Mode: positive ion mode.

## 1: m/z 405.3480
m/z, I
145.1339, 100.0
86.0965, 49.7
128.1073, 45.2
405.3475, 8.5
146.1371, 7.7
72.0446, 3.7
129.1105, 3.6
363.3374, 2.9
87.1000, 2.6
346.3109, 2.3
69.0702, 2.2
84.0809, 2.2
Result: Likely formula C25H44N2O2 ([M+H]+, ion C25H45N2O2+). (p = 0.94). Retention time: 5.7 min.
Peak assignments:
- 86.0965: C5H12N+
- 128.1073: C7H14NO+
- 145.1339: C7H17N2O+
- 405.3475: precursor

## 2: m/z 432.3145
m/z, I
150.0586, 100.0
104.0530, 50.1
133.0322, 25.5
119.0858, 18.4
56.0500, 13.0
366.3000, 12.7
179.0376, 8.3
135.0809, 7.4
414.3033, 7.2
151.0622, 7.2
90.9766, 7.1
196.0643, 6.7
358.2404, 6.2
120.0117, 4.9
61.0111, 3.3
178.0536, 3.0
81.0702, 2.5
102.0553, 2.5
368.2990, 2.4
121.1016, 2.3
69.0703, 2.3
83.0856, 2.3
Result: Likely formula C23H45NO4S ([M+H]+, ion C23H46NO4S+). Class: Carboxylic acids and derivatives. (p = 0.98). Retention time: 5.8 min.
Peak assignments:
- 56.0500: C3H6N+
- 104.0530: C4H10NS+
- 119.0858: C9H11+
- 120.0117: C3H6NO2S+
- 133.0322: C5H9O2S+
- 135.0809: C9H11O+
- 150.0586: C5H12NO2S+
- 179.0376: C6H11O4S+
- 196.0643: C6H14NO4S+
- 366.3000: C22H40NO3+ (CH6OS lost)
- 414.3033: C23H44NO3S+ (H2O lost)

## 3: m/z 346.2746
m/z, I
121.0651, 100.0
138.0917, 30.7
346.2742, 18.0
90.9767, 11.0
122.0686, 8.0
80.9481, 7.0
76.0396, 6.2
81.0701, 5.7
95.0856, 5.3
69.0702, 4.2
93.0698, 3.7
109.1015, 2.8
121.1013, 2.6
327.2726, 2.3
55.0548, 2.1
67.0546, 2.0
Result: The ion is C22H36NO2+. Class: Phenols. (p = 0.99). Retention time: 5.8 min.
Peak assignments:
- 69.0702: C5H9+
- 76.0396: C2H6NO2+
- 81.0701: C6H9+
- 95.0856: C7H11+
- 121.0651: C8H9O+
- 138.0917: C8H12NO+
- 346.2742: precursor

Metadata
Species: Homo sapiens
MS platform: Q Exactive
Preparation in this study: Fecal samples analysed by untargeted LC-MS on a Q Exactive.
Clinical group: inflammatory bowel disease
Material: feces
Data set: IBD Stool Samples Metabolomics
Keywords: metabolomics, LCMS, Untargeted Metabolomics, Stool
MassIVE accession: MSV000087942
